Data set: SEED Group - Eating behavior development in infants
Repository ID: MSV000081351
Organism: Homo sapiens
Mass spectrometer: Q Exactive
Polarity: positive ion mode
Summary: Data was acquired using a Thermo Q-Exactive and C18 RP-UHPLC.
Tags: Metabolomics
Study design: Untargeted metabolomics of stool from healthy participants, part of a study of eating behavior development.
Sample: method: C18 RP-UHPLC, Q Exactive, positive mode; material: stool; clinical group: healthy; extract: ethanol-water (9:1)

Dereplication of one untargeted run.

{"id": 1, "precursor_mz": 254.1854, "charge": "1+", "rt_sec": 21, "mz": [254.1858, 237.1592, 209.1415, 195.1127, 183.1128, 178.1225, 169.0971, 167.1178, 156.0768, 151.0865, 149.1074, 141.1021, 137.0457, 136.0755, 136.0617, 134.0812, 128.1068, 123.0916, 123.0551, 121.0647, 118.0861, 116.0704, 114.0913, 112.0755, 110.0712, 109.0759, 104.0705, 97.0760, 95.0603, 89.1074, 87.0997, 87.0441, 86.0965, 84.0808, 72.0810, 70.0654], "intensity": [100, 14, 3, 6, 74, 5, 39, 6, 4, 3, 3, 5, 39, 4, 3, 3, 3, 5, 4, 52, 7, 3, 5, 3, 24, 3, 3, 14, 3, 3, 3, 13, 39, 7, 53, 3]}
Best ion formula, uncertain: C13H24N3O2+.

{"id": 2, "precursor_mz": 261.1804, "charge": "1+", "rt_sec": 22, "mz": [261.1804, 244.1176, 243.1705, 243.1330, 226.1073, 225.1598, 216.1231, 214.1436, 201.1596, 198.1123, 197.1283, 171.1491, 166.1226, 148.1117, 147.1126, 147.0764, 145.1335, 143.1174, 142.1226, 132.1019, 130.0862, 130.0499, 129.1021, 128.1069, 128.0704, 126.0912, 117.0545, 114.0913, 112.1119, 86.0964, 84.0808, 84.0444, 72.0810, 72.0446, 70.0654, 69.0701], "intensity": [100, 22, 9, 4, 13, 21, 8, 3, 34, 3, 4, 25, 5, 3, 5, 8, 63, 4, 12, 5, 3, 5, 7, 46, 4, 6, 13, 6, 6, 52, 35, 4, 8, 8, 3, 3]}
C12H25N2O4+; most likely C12H24N2O4 as [M+H]+. No structure assigned.

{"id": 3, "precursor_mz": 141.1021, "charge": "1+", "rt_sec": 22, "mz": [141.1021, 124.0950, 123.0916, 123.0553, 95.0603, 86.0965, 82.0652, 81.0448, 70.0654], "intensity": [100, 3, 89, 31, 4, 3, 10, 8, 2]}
C7H13N2O+; most likely C7H12N2O as [M+H]+. No structure assigned.

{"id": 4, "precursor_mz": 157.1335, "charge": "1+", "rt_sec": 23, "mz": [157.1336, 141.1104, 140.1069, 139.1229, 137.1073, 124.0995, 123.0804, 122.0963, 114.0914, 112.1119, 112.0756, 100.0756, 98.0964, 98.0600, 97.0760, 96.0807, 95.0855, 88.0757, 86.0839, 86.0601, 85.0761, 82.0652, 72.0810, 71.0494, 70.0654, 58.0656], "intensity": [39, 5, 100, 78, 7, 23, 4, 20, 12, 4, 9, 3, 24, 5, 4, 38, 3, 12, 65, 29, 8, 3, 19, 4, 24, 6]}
The ion is C8H17N2O+.

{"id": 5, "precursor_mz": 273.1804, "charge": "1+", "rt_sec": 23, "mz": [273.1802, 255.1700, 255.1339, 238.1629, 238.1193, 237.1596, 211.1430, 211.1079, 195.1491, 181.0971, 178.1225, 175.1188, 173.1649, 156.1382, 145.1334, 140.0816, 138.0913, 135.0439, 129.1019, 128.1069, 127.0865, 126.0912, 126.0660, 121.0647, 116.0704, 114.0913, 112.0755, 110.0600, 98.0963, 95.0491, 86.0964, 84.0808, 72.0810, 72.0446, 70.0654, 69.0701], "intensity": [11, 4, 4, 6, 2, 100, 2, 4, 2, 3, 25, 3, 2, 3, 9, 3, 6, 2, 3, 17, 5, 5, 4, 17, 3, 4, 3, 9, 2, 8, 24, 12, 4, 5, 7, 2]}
C13H25N2O4+; most likely C13H24N2O4 as [M+H]+. No structure assigned.

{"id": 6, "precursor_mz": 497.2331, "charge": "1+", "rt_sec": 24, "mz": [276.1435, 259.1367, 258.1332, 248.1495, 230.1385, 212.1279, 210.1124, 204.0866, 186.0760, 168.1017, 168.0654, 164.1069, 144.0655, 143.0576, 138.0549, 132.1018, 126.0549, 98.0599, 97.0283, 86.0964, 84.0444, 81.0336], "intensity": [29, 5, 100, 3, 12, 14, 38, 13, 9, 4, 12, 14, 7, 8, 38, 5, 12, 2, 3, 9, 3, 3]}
C20H37N2O12+; most likely C20H36N2O12 as [M+H]+. No structure assigned. Likely class: Organooxygen compounds.

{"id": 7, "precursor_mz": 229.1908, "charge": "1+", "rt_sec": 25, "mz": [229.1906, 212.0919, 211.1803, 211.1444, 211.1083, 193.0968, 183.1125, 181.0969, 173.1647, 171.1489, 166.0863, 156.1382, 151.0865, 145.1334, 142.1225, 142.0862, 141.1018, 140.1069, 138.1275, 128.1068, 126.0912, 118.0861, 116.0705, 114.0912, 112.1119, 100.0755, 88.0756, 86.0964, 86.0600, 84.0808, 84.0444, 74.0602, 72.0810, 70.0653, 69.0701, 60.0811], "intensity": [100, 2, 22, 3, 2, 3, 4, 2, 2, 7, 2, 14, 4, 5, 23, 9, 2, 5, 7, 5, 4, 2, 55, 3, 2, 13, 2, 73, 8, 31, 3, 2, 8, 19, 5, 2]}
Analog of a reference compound (CCCC(=O)NCCCCCNC(C)=O); mass difference +14.0157, +CH2. Formula C12H24N2O2, [M+H]+. The scaffold is a hypothesis.

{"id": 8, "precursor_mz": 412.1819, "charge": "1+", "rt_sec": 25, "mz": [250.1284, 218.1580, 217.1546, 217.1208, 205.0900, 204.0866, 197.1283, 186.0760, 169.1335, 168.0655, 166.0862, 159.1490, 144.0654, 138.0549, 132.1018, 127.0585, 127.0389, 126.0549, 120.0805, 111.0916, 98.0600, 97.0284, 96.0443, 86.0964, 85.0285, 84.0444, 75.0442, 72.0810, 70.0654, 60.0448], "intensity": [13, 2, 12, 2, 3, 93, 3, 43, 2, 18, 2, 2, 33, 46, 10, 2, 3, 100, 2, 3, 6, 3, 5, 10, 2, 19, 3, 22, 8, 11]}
C16H30NO11+; most likely C16H29NO11 as [M+H]+. No structure assigned. Likely class: Organooxygen compounds.
Possible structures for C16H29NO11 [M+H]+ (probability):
CCOC1OC(CO)C(O)C(OC2OC(CO)C(O)C(O)C2O)C1NC(C)=O (in silico) (0.19)
other (0.81)

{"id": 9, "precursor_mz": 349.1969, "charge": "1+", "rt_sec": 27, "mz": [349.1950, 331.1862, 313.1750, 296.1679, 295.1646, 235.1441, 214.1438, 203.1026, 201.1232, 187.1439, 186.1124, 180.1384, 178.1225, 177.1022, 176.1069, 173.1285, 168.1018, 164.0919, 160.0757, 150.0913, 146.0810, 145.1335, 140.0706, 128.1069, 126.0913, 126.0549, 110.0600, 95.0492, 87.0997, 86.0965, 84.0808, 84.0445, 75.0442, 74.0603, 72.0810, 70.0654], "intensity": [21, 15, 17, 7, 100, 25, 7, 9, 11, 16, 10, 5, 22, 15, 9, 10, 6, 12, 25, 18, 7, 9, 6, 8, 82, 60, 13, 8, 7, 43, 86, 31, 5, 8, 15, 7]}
Best ion formula, uncertain: C15H29N2O7+. Another ion of the same compound would help confirm this.

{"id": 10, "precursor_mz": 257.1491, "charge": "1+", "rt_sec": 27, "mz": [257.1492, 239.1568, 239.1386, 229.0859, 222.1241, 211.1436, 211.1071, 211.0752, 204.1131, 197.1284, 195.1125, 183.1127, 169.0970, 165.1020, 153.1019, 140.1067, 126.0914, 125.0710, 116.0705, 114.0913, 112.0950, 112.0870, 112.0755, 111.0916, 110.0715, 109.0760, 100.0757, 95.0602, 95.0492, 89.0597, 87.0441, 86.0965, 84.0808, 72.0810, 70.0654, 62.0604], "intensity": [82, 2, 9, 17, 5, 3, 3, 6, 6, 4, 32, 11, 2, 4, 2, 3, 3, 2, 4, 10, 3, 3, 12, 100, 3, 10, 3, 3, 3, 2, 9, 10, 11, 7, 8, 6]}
Best ion formula, uncertain: C12H21N2O4+.

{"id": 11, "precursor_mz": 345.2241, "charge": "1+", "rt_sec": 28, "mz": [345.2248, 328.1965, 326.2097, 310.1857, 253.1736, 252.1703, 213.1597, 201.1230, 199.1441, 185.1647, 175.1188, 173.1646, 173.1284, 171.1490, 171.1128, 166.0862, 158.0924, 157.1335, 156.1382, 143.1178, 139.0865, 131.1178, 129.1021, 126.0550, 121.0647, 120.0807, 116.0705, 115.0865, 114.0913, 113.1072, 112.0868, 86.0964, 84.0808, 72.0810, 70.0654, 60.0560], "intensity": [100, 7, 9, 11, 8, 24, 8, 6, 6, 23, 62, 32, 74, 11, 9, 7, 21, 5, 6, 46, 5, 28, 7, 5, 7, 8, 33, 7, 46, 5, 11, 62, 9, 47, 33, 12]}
C14H29N6O4+; most likely C14H28N6O4 as [M+H]+. No structure assigned.
Possible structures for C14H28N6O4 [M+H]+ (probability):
Gly-Ile-Arg, CCC(C)C(NC(=O)CN)C(=O)NC(CCCN=C(N)N)C(=O)O (0.08)
glycylleucylarginine, CC(C)CC(NC(=O)CN)C(=O)NC(CCCN=C(N)N)C(=O)O (0.07)
alanylvalylarginine, CC(N)C(=O)NC(C(=O)NC(CCCN=C(N)N)C(=O)O)C(C)C (0.04)
other (0.81)

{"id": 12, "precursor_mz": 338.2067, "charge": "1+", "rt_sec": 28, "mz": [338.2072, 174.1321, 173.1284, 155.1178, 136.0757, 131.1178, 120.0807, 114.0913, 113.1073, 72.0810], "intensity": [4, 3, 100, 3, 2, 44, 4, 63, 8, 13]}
Level 4: C17H27N3O4 | [M+H]+.

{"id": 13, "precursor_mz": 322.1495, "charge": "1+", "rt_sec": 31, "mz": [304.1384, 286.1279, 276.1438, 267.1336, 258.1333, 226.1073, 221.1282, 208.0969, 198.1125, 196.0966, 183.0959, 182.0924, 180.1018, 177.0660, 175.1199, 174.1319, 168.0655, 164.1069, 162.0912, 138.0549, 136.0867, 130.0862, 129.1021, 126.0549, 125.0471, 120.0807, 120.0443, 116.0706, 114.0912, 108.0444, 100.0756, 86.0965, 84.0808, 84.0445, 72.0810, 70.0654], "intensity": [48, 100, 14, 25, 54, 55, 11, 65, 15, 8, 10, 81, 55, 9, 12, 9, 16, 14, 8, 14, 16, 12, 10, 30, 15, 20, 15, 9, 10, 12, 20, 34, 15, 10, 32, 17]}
C13H24NO8+; most likely C13H23NO8 as [M+H]+. No structure assigned. Likely class: Carboxylic acids and derivatives.

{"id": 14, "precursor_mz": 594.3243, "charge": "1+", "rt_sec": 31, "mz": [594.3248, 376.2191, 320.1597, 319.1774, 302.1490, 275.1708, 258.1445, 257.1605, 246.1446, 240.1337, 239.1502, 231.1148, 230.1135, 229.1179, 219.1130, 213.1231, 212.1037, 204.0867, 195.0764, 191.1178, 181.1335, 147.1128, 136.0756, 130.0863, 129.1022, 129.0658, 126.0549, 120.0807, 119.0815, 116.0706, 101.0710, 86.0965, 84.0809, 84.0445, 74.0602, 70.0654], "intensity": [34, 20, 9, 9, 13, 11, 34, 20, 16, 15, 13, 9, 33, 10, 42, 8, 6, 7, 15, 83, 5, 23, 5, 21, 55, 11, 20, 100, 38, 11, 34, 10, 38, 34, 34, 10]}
C27H44N7O8+; most likely C27H43N7O8 as [M+H]+. No structure assigned.
Possible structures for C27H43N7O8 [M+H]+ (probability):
CC(N)C(=O)NC(Cc1ccccc1)C(=O)NC(C(=O)NC(CCC(N)=O)C(=O)NC(CCCCN)C(=O)O)C(C)O (in silico) (0.18)
other (0.82)

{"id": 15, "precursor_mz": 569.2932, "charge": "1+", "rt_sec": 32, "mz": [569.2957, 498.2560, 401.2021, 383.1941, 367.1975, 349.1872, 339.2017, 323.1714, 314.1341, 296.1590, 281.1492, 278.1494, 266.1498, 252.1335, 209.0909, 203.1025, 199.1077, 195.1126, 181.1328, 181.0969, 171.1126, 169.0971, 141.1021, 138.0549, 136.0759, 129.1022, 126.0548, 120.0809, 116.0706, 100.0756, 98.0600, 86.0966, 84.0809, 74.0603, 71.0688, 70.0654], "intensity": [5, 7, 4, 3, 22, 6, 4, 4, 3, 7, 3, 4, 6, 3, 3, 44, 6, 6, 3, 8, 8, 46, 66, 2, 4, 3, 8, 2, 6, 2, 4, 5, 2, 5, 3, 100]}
C25H41N6O9+; most likely C25H40N6O9 as [M+H]+. No structure assigned.
Possible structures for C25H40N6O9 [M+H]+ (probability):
CC(N)C(=O)N1CCCC1C(=O)N1CCCC1C(=O)NC(C(=O)N1CCCC1C(=O)NC(CO)C(=O)O)C(C)O (in silico) (0.17)
other (0.83)

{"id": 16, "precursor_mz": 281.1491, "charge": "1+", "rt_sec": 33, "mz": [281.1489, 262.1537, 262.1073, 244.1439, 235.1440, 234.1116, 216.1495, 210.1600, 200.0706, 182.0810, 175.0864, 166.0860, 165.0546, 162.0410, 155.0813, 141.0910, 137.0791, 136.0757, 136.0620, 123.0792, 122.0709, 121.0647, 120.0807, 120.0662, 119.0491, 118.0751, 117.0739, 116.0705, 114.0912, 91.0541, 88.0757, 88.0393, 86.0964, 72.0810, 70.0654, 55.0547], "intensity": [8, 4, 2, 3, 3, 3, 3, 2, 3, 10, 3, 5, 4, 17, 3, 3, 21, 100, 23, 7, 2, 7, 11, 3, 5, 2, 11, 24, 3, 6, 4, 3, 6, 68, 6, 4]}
The ion is C14H21N2O4+. Likely class: Carboxylic acids and derivatives.

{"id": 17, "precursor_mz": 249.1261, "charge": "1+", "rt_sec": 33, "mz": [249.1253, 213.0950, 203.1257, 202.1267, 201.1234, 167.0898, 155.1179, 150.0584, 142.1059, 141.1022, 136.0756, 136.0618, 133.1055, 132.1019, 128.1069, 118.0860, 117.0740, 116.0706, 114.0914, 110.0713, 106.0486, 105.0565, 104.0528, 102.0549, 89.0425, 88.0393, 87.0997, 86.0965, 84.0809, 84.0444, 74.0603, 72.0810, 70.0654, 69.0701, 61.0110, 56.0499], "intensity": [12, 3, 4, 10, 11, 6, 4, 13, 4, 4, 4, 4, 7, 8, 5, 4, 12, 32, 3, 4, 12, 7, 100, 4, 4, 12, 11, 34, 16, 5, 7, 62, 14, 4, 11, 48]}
Tentative: met-val (C10H20N2O3S, [M+H]+), CSCCC(N)C(=O)NC(C(=O)O)C(C)C, or a close isomer. Belongs to Carboxylic acids and derivatives.

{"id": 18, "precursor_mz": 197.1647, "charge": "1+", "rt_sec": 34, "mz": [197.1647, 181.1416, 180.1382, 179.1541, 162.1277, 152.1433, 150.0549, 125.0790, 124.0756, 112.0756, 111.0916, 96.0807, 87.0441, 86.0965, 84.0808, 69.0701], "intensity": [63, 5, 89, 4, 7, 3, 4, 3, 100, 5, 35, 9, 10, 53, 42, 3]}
The ion is C11H21N2O+.
